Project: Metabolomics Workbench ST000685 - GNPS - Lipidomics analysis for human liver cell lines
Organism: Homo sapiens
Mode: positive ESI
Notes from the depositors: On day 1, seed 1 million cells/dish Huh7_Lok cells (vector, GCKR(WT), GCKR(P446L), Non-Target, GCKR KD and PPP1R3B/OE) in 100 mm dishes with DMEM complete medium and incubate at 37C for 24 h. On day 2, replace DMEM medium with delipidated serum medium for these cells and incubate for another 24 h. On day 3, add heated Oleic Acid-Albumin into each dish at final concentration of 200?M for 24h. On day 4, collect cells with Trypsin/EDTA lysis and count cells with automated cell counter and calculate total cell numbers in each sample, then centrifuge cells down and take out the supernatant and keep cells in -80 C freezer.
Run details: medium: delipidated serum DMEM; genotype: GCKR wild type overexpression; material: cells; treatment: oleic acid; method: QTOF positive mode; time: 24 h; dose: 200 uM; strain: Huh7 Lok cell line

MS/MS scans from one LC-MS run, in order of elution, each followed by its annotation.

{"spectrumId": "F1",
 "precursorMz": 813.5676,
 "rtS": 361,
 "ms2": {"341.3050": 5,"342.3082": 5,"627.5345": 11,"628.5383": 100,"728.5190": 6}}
Not annotated.

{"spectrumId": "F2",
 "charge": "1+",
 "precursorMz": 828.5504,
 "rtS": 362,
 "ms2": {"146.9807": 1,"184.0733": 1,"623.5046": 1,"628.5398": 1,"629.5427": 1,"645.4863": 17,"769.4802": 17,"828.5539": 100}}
C46H80NNaO8P+; most likely C46H80NO8P as [M+Na]+. No structure assigned. Class: Glycerophospholipids.
Assigned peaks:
  m/z 828.5539 C46H80NNaO8P+ (precursor)
  m/z 769.4802 C43H71NaO8P+
  m/z 623.5046 C41H67O4+
  m/z 146.9807 C2H5NaO4P+

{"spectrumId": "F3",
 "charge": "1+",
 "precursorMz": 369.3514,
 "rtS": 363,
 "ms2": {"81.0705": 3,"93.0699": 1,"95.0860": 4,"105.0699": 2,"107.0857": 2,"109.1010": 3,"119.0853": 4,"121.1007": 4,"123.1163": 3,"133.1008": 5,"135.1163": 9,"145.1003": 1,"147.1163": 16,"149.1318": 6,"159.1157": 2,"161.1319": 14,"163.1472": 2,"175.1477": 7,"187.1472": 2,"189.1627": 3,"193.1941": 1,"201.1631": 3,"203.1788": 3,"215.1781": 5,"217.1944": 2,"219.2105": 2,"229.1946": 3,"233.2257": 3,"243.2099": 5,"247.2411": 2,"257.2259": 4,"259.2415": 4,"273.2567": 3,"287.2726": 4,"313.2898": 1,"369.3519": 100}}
The ion is C27H45+. Class: Steroids and steroid derivatives.
Assigned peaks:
  m/z 369.3519 C27H45+ (precursor)
  m/z 313.2898 C23H37+
  m/z 287.2726 C21H35+
  m/z 273.2567 C20H33+
  m/z 259.2415 C19H31+
  m/z 257.2259 C19H29+
  m/z 247.2411 C18H31+
  m/z 243.2099 C18H27+
  m/z 233.2257 C17H29+
  m/z 229.1946 C17H25+
  m/z 219.2105 C16H27+
  m/z 217.1944 C16H25+
  m/z 215.1781 C16H23+
  m/z 203.1788 C15H23+
  m/z 201.1631 C15H21+
  m/z 193.1941 C14H25+
  m/z 189.1627 C14H21+
  m/z 187.1472 C14H19+
  m/z 175.1477 C13H19+
  m/z 163.1472 C12H19+
  m/z 161.1319 C12H17+
  m/z 159.1157 C12H15+
  m/z 149.1318 C11H17+
  m/z 147.1163 C11H15+
  m/z 145.1003 C11H13+
  m/z 135.1163 C10H15+
  m/z 133.1008 C10H13+
  m/z 123.1163 C9H15+
  m/z 121.1007 C9H13+
  m/z 119.0853 C9H11+
  m/z 109.1010 C8H13+
  m/z 107.0857 C8H11+
  m/z 105.0699 C8H9+
  m/z 95.0860 C7H11+
  m/z 93.0699 C7H9+
  m/z 81.0705 C6H9+

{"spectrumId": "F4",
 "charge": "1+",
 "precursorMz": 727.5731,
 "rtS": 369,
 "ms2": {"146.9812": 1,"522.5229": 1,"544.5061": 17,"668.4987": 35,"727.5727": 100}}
C39H81N2NaO6P+; most likely C39H81N2O6P as [M+Na]+. No structure assigned. Class: Sphingolipids.
Assigned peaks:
  m/z 727.5727 C39H81N2NaO6P+ (precursor)
  m/z 668.4987 C36H72NNaO6P+
  m/z 522.5229 C34H68NO2+
  m/z 146.9812 C2H5NaO4P+

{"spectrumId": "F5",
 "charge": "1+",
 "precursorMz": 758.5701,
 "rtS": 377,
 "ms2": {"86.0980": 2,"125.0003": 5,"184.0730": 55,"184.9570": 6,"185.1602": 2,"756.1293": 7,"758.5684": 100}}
Fragments are those of a phosphatidylcholine. Mass fits PC 34:2, C42H80NO8P, as [M+H]+. Only the total of carbons and double bonds is known.
Assigned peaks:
  m/z 758.5684 C42H81NO8P+ (precursor)
  m/z 184.0730 C5H15NO4P+
  m/z 125.0003 C2H6O4P+

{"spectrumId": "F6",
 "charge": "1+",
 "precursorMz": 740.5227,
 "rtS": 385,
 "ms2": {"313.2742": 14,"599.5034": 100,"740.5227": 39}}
The ion is C41H75NO8P+. Class: Glycerophospholipids.
Assigned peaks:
  m/z 740.5227 C41H75NO8P+ (precursor)
  m/z 599.5034 C39H67O4+
  m/z 313.2742 C19H37O3+

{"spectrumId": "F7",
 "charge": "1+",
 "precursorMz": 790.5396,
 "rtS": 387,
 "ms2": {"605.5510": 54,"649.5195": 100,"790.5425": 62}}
Level 3: PE 40:7 | C45H76NO8P | [M+H]+.
Assigned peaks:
  m/z 790.5425 C45H77NO8P+ (precursor)
  m/z 649.5195 C43H69O4+
  m/z 605.5510 C39H73O4+

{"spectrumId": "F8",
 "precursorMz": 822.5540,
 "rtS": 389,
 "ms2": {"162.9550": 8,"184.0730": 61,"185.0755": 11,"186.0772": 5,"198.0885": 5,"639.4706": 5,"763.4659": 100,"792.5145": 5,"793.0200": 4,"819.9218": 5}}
No confident match or formula.

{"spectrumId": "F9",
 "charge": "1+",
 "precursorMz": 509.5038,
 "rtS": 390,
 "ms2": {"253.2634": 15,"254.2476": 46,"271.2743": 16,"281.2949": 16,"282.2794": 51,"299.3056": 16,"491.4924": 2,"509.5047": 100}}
C32H65N2O2+; most likely C32H64N2O2 as [M+H]+. No structure assigned. Class: Fatty Acyls.
Assigned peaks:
  m/z 509.5047 C32H65N2O2+ (precursor)
  m/z 299.3056 C18H39N2O+
  m/z 282.2794 C18H36NO+
  m/z 281.2949 C18H37N2+
  m/z 271.2743 C16H35N2O+
  m/z 254.2476 C16H32NO+
  m/z 253.2634 C16H33N2+
Structure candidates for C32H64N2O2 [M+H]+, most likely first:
  N-[2-(tetradecanoylamino)ethyl]hexadecanamide, CCCCCCCCCCCCCCCC(=O)NCCNC(=O)CCCCCCCCCCCCC, p=0.50
  not listed, p=0.50

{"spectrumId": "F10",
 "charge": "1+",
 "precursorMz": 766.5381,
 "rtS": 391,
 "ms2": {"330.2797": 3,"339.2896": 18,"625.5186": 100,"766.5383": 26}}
Lipid: PE 38:5 (C43H76NO8P, [M+H]+). Sum composition; the individual chains are not resolved.
Assigned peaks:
  m/z 766.5383 C43H77NO8P+ (precursor)
  m/z 625.5186 C41H69O4+
  m/z 339.2896 C21H39O3+

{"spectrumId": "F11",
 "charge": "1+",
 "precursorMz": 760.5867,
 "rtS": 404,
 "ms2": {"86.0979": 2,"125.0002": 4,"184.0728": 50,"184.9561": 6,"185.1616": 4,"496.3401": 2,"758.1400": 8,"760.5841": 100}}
Fragments are those of a phosphatidylcholine. Mass fits PC 34:1, C42H82NO8P, as [M+H]+. Sum composition; the individual chains are not resolved.
Assigned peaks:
  m/z 496.3401 C24H51NO7P+
  m/z 184.0728 C5H15NO4P+
  m/z 125.0002 C2H6O4P+

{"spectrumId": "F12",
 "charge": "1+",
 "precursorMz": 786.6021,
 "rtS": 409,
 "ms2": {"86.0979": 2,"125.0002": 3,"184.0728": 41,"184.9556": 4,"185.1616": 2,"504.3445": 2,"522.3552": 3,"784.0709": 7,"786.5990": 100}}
PC 36:2, C44H84NO8P, [M+H]+; phosphatidylcholine by its class-specific fragments. Only the total of carbons and double bonds is known.
Assigned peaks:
  m/z 786.5990 C44H85NO8P+ (precursor)
  m/z 522.3552 C26H53NO7P+
  m/z 504.3445 C26H51NO6P+
  m/z 184.0728 C5H15NO4P+
  m/z 125.0002 C2H6O4P+

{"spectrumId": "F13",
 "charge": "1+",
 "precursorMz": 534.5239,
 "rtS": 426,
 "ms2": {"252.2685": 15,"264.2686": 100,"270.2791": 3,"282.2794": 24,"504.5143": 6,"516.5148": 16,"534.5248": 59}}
The ion is C35H68NO2+.
Assigned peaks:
  m/z 534.5248 C35H68NO2+ (precursor)
  m/z 516.5148 C35H66NO+
  m/z 504.5143 C34H66NO+
  m/z 282.2794 C18H36NO+
  m/z 264.2686 C18H34N+
  m/z 252.2685 C17H34N+

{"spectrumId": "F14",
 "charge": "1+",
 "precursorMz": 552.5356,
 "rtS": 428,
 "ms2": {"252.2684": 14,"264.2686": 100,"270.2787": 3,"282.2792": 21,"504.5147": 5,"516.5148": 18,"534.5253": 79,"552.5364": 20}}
Lipid: Cer 18:1;O2/17:0 (C35H69NO3, [M+H]+).
Assigned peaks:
  m/z 552.5364 C35H70NO3+ (precursor)
  m/z 534.5253 C35H68NO2+
  m/z 516.5148 C35H66NO+
  m/z 504.5147 C34H66NO+
  m/z 282.2792 C18H36NO+
  m/z 264.2686 C18H34N+
  m/z 252.2684 C17H34N+

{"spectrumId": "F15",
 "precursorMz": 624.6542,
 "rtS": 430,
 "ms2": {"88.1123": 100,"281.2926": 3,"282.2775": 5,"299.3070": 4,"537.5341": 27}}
Not annotated.

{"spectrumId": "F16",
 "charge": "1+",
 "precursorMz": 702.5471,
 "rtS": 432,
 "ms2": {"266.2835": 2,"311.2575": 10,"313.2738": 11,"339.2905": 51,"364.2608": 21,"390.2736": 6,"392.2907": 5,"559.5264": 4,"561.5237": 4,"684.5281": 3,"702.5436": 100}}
C39H77NO7P+; most likely C39H76NO7P as [M+H]+. No structure assigned. Class: Glycerophospholipids.
Assigned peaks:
  m/z 702.5436 C39H77NO7P+ (precursor)
  m/z 684.5281 C39H75NO6P+
  m/z 561.5237 C37H69O3+
  m/z 392.2907 C20H43NO4P+
  m/z 339.2905 C21H39O3+
  m/z 313.2738 C19H37O3+
  m/z 311.2575 C19H35O3+

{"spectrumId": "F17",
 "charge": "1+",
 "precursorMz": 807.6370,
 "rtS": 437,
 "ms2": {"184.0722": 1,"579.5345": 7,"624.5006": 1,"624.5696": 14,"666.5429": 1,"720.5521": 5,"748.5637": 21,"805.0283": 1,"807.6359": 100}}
[M+Na]+ of SM 40:2;O2, C45H89N2O6P.
Assigned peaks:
  m/z 807.6359 C45H89N2NaO6P+ (precursor)
  m/z 748.5637 C42H80NNaO6P+

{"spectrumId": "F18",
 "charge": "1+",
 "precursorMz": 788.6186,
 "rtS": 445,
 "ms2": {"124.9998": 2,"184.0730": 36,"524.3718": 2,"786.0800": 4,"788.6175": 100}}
Level 3: PC 36:1 | C44H86NO8P | [M+H]+.
Assigned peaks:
  m/z 788.6175 C44H87NO8P+ (precursor)
  m/z 524.3718 C26H55NO7P+
  m/z 184.0730 C5H15NO4P+
  m/z 124.9998 C2H6O4P+
